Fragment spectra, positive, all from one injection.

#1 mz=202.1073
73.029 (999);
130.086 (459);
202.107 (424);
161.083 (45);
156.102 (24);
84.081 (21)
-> Composition C9H16NO4+; not identified further. Likely class: Carboxylic acids and derivatives. Estimated probability 0.99. RT 774 s.
Assigned peaks: 202.107 precursor | 130.086 C6H12NO2+ (C3H4O2 lost) | 73.029 C3H5O2+ (C6H11NO2 lost)

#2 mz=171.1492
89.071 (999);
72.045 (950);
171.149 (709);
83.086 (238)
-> C9H19N2O+; most likely C9H18N2O as [M+H]+. No structure assigned. Estimated probability 0.90. RT 779 s.
Assigned peaks: 171.149 precursor | 89.071 C3H9N2O+ (C6H10 lost) | 83.086 C6H11+ (C3H8N2O lost) | 72.045 C3H6NO+ (C6H13N lost)
Candidates for C9H18N2O [M+H]+, with the chance of each: 3-Cyclohexyl-1,1-dimethylurea, CN(C)C(=O)NC1CCCCC1, p=14% | not listed, p=86%

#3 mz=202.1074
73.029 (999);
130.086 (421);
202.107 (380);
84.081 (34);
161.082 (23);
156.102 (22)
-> Composition C9H16NO4+; not identified further. Likely class: Carboxylic acids and derivatives. Estimated probability 0.99. RT 780 s.
Assigned peaks: 202.107 precursor | 130.086 C6H12NO2+ (C3H4O2 lost) | 73.029 C3H5O2+ (C6H11NO2 lost)

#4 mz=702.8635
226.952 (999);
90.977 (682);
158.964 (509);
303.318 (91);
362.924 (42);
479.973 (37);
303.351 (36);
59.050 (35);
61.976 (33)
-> Unassigned. RT 784 s.

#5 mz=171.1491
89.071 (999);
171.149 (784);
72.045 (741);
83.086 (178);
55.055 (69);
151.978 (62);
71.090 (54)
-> C9H19N2O+; most likely C9H18N2O as [M+H]+. No structure assigned. Estimated probability 0.90. RT 785 s.
Assigned peaks: 171.149 precursor | 89.071 C3H9N2O+ (C6H10 lost) | 83.086 C6H11+ (C3H8N2O lost) | 72.045 C3H6NO+ (C6H13N lost) | 55.055 C4H7+ (C5H12N2O lost)
Candidates for C9H18N2O [M+H]+, with the chance of each: 3-Cyclohexyl-1,1-dimethylurea, CN(C)C(=O)NC1CCCCC1, p=14% | not listed, p=86%

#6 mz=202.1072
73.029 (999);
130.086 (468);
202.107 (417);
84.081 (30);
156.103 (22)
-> Composition C9H16NO4+; not identified further. Likely class: Carboxylic acids and derivatives. Estimated probability 0.99. RT 785 s.
Assigned peaks: 202.107 precursor | 130.086 C6H12NO2+ (C3H4O2 lost) | 73.029 C3H5O2+ (C6H11NO2 lost)

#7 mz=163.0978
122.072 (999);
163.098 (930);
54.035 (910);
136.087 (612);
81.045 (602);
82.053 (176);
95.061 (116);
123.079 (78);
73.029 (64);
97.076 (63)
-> Composition C8H11N4+; not identified further. Estimated probability 1.00. RT 787 s.
Assigned peaks: 163.098 precursor | 136.087 C7H10N3+ (HCN lost) | 122.072 C6H8N3+ (C2H3N lost) | 97.076 C5H9N2+ (C3H2N2 lost) | 95.061 C5H7N2+ (C3H4N2 lost) | 81.045 C4H5N2+ (C4H6N2 lost) | 54.035 C3H4N+ (C5H7N3 lost)

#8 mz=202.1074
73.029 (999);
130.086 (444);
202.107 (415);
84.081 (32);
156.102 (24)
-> Composition C9H16NO4+; not identified further. Likely class: Carboxylic acids and derivatives. Estimated probability 0.99. RT 790 s.
Assigned peaks: 202.107 precursor | 130.086 C6H12NO2+ (C3H4O2 lost) | 73.029 C3H5O2+ (C6H11NO2 lost)

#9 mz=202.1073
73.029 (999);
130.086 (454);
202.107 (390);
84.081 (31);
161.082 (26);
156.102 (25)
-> Composition C9H16NO4+; not identified further. Likely class: Carboxylic acids and derivatives. Estimated probability 0.99. RT 795 s.
Assigned peaks: 202.107 precursor | 130.086 C6H12NO2+ (C3H4O2 lost) | 73.029 C3H5O2+ (C6H11NO2 lost)

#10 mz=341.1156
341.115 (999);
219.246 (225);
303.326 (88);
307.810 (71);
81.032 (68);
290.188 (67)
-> Not annotated. RT 800 s.

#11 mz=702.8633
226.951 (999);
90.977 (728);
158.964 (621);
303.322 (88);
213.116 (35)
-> No annotation. RT 800 s.

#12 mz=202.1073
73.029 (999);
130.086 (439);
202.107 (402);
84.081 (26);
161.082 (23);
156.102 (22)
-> Composition C9H16NO4+; not identified further. Likely class: Carboxylic acids and derivatives. Estimated probability 0.99. RT 801 s.
Assigned peaks: 202.107 precursor | 130.086 C6H12NO2+ (C3H4O2 lost) | 73.029 C3H5O2+ (C6H11NO2 lost)

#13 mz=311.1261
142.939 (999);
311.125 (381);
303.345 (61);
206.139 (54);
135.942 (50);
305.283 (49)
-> No confident match or formula. RT 804 s.

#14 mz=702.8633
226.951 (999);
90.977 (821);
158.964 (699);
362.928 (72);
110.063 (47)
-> No annotation. RT 806 s.

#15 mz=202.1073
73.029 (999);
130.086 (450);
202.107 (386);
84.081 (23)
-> Composition C9H16NO4+; not identified further. Estimated probability 0.99. RT 806 s.
Assigned peaks: 202.107 precursor | 130.086 C6H12NO2+ (C3H4O2 lost) | 73.029 C3H5O2+ (C6H11NO2 lost)

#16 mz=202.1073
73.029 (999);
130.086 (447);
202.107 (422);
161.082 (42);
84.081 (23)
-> Composition C9H16NO4+; not identified further. Estimated probability 0.99. RT 811 s.
Assigned peaks: 202.107 precursor | 130.086 C6H12NO2+ (C3H4O2 lost) | 73.029 C3H5O2+ (C6H11NO2 lost)

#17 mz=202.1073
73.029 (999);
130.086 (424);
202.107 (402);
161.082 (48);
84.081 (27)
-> Composition C9H16NO4+; not identified further. Likely class: Carboxylic acids and derivatives. Estimated probability 0.99. RT 816 s.
Assigned peaks: 202.107 precursor | 161.082 C7H13O4+ (C2H3N lost) | 130.086 C6H12NO2+ (C3H4O2 lost) | 73.029 C3H5O2+ (C6H11NO2 lost)

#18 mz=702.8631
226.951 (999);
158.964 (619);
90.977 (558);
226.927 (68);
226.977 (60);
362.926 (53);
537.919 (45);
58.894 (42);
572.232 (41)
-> Unknown. RT 817 s.

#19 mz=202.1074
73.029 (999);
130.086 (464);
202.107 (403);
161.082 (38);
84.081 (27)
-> Composition C9H16NO4+; not identified further. Likely class: Carboxylic acids and derivatives. Estimated probability 0.99. RT 822 s.
Assigned peaks: 202.107 precursor | 130.086 C6H12NO2+ (C3H4O2 lost) | 73.029 C3H5O2+ (C6H11NO2 lost)

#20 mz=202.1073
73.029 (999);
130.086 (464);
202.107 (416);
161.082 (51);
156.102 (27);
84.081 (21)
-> Composition C9H16NO4+; not identified further. Likely class: Carboxylic acids and derivatives. Estimated probability 0.99. RT 827 s.
Assigned peaks: 202.107 precursor | 130.086 C6H12NO2+ (C3H4O2 lost) | 73.029 C3H5O2+ (C6H11NO2 lost)

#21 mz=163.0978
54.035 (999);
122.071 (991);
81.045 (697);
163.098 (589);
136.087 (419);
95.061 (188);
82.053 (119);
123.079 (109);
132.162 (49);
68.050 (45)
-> Composition C8H11N4+; not identified further. Estimated probability 1.00. RT 831 s.
Assigned peaks: 163.098 precursor | 136.087 C7H10N3+ (HCN lost) | 123.079 C6H9N3+• | 122.071 C6H8N3+ (C2H3N lost) | 95.061 C5H7N2+ (C3H4N2 lost) | 81.045 C4H5N2+ (C4H6N2 lost) | 68.050 C4H6N+ (C4H5N3 lost) | 54.035 C3H4N+ (C5H7N3 lost)

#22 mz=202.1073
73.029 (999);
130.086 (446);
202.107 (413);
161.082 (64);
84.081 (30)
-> Composition C9H16NO4+; not identified further. Likely class: Carboxylic acids and derivatives. Estimated probability 0.99. RT 832 s.
Assigned peaks: 202.107 precursor | 130.086 C6H12NO2+ (C3H4O2 lost) | 73.029 C3H5O2+ (C6H11NO2 lost)

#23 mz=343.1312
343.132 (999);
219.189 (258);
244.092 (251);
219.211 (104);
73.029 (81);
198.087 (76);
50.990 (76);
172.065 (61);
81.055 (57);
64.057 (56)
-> Not annotated. RT 835 s.

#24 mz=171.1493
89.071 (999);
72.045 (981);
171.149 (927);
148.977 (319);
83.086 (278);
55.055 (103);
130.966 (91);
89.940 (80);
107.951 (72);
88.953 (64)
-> C9H19N2O+; most likely C9H18N2O as [M+H]+. No structure assigned. Estimated probability 0.96. RT 840 s.
Assigned peaks: 171.149 precursor | 89.071 C3H9N2O+ (C6H10 lost) | 83.086 C6H11+ (C3H8N2O lost) | 72.045 C3H6NO+ (C6H13N lost) | 55.055 C4H7+ (C5H12N2O lost)
Candidates for C9H18N2O [M+H]+, with the chance of each: 3-Cyclohexyl-1,1-dimethylurea, CN(C)C(=O)NC1CCCCC1, p=50% | not listed, p=50%

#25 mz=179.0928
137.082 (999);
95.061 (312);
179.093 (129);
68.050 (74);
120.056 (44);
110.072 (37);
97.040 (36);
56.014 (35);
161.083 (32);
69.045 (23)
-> Composition C8H11N4O+; not identified further. Estimated probability 1.00. RT 843 s.
Assigned peaks: 179.093 precursor | 137.082 C6H9N4+ (C2H2O lost) | 120.056 C6H6N3+ (C2H5NO lost) | 95.061 C5H7N2+ (C3H4N2O lost) | 68.050 C4H6N+ (C4H5N3O lost)

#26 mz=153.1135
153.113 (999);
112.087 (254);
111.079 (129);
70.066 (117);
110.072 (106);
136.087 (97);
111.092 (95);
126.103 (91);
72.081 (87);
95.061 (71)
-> Composition C7H13N4+; not identified further. Estimated probability 0.99. RT 844 s.
Assigned peaks: 153.113 precursor | 136.087 C7H10N3+ (NH3 lost) | 126.103 C6H12N3+ (HCN lost) | 112.087 C5H10N3+ (C2H3N lost) | 111.092 C6H11N2+ (CH2N2 lost) | 110.072 C5H8N3+ (C2H5N lost) | 95.061 C5H7N2+ (C2H6N2 lost) | 72.081 C4H10N+ (C3H3N3 lost) | 70.066 C4H8N+ (C3H5N3 lost)

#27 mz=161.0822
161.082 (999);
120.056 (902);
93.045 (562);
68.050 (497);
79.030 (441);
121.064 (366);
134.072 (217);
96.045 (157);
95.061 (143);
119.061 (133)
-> Composition C8H9N4+; not identified further. Estimated probability 1.00. RT 844 s.
Assigned peaks: 161.082 precursor | 134.072 C7H8N3+ (HCN lost) | 121.064 C6H7N3+• | 120.056 C6H6N3+ (C2H3N lost) | 119.061 C7H7N2+ (CH2N2 lost) | 95.061 C5H7N2+ (C3H2N2 lost) | 93.045 C5H5N2+ (C3H4N2 lost) | 79.030 C4H3N2+ (C4H6N2 lost) | 68.050 C4H6N+ (C4H3N3 lost)

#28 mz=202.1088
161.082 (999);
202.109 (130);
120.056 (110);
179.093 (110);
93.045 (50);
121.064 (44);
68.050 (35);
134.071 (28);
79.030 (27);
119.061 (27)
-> Composition C10H12N5+; not identified further. Estimated probability 0.99. RT 844 s.
Assigned peaks: 202.109 precursor | 161.082 C8H9N4+ (C2H3N lost) | 120.056 C6H6N3+ (C4H6N2 lost) | 93.045 C5H5N2+ (C5H7N3 lost)

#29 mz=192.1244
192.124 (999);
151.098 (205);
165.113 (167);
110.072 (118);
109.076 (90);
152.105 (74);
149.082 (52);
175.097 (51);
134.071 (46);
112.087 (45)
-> Composition C9H14N5+; not identified further. Estimated probability 1.00. RT 845 s.
Assigned peaks: 192.124 precursor | 175.097 C9H11N4+ (NH3 lost) | 165.113 C8H13N4+ (HCN lost) | 152.105 C7H12N4+• | 151.098 C7H11N4+ (C2H3N lost) | 149.082 C7H9N4+ (C2H5N lost) | 134.071 C7H8N3+ (C2H6N2 lost) | 112.087 C5H10N3+ (C4H4N2 lost) | 110.072 C5H8N3+ (C4H6N2 lost) | 109.076 C6H9N2+ (C3H5N3 lost)

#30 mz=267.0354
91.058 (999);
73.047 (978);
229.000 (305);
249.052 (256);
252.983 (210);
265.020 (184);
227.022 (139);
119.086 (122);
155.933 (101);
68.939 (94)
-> Not annotated. RT 845 s.

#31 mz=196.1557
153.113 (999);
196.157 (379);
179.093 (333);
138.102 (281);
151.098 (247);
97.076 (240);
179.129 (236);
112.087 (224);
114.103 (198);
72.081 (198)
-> Composition C9H18N5+; not identified further. Estimated probability 0.98. RT 847 s.
Assigned peaks: 196.157 precursor | 179.129 C9H15N4+ (NH3 lost) | 153.113 C7H13N4+ (C2H5N lost) | 151.098 C7H11N4+ (C2H7N lost) | 138.102 C7H12N3+ (C2H6N2 lost) | 114.103 C5H12N3+ (C4H6N2 lost) | 112.087 C5H10N3+ (C4H8N2 lost) | 97.076 C5H9N2+ (C4H9N3 lost) | 72.081 C4H10N+ (C5H8N4 lost)

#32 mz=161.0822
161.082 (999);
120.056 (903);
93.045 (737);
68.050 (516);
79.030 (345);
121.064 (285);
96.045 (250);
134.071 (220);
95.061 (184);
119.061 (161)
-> Composition C8H9N4+; not identified further. Estimated probability 1.00. RT 850 s.
Assigned peaks: 161.082 precursor | 134.071 C7H8N3+ (HCN lost) | 121.064 C6H7N3+• | 120.056 C6H6N3+ (C2H3N lost) | 119.061 C7H7N2+ (CH2N2 lost) | 95.061 C5H7N2+ (C3H2N2 lost) | 93.045 C5H5N2+ (C3H4N2 lost) | 79.030 C4H3N2+ (C4H6N2 lost) | 68.050 C4H6N+ (C4H3N3 lost)

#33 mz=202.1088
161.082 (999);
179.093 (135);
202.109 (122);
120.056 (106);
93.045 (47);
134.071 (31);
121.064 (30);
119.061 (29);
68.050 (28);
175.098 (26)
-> Composition C10H12N5+; not identified further. Estimated probability 1.00. RT 850 s.
Assigned peaks: 202.109 precursor | 161.082 C8H9N4+ (C2H3N lost) | 120.056 C6H6N3+ (C4H6N2 lost) | 93.045 C5H5N2+ (C5H7N3 lost)

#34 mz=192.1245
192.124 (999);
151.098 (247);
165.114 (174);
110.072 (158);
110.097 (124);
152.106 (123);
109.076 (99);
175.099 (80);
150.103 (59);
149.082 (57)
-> Composition C9H14N5+; not identified further. Estimated probability 1.00. RT 850 s.
Assigned peaks: 192.124 precursor | 175.099 C9H11N4+ (NH3 lost) | 165.114 C8H13N4+ (HCN lost) | 152.106 C7H12N4+• | 151.098 C7H11N4+ (C2H3N lost) | 150.103 C8H12N3+ (CH2N2 lost) | 149.082 C7H9N4+ (C2H5N lost) | 110.097 C7H12N+ (C2H2N4 lost) | 110.072 C5H8N3+ (C4H6N2 lost) | 109.076 C6H9N2+ (C3H5N3 lost)

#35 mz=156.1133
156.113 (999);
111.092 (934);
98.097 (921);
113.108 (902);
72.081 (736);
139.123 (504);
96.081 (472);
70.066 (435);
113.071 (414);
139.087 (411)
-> Composition C7H14N3O+; not identified further. Estimated probability 0.97. RT 850 s.
Assigned peaks: 156.113 precursor | 139.087 C7H11N2O+ (NH3 lost) | 113.108 C6H13N2+ (HNCO lost) | 113.071 C5H9N2O+ (C2H5N lost) | 111.092 C6H11N2+ (CH3NO lost) | 98.097 C6H12N+ (CH2N2O lost) | 96.081 C6H10N+ (CH4N2O lost) | 72.081 C4H10N+ (C3H4N2O lost) | 70.066 C4H8N+ (C3H6N2O lost)

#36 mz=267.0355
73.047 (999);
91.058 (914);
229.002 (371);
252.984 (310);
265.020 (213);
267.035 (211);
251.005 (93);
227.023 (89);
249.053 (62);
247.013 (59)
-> No confident match or formula. RT 850 s.

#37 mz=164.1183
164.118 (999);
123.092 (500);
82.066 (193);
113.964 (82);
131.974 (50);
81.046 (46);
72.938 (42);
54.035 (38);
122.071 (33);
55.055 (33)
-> Composition C9H14N3+; not identified further. Estimated probability 0.99. RT 853 s.
Assigned peaks: 164.118 precursor | 123.092 C7H11N2+ (C2H3N lost) | 122.071 C6H8N3+ (C3H6 lost) | 82.066 C5H8N+ (C4H6N2 lost) | 81.046 C4H5N2+ (C5H9N lost) | 55.055 C4H7+ (C5H7N3 lost) | 54.035 C3H4N+ (C6H10N2 lost)

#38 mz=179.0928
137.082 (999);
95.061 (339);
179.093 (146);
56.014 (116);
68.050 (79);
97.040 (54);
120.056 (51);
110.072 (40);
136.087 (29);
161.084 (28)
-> Composition C8H11N4O+; not identified further. Estimated probability 1.00. RT 854 s.
Assigned peaks: 179.093 precursor | 137.082 C6H9N4+ (C2H2O lost) | 120.056 C6H6N3+ (C2H5NO lost) | 110.072 C5H8N3+ (C3H3NO lost) | 97.040 C4H5N2O+ (C4H6N2 lost) | 95.061 C5H7N2+ (C3H4N2O lost) | 68.050 C4H6N+ (C4H5N3O lost) | 56.014 C2H2NO+ (C6H9N3 lost)

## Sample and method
Source given for the study: environmental samples
Instrument: Q Exactive HF
Preparation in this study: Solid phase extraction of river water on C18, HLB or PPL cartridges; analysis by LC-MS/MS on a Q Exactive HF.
Material: river water dissolved organic matter
Extract: PPL solid phase extraction
Dataset: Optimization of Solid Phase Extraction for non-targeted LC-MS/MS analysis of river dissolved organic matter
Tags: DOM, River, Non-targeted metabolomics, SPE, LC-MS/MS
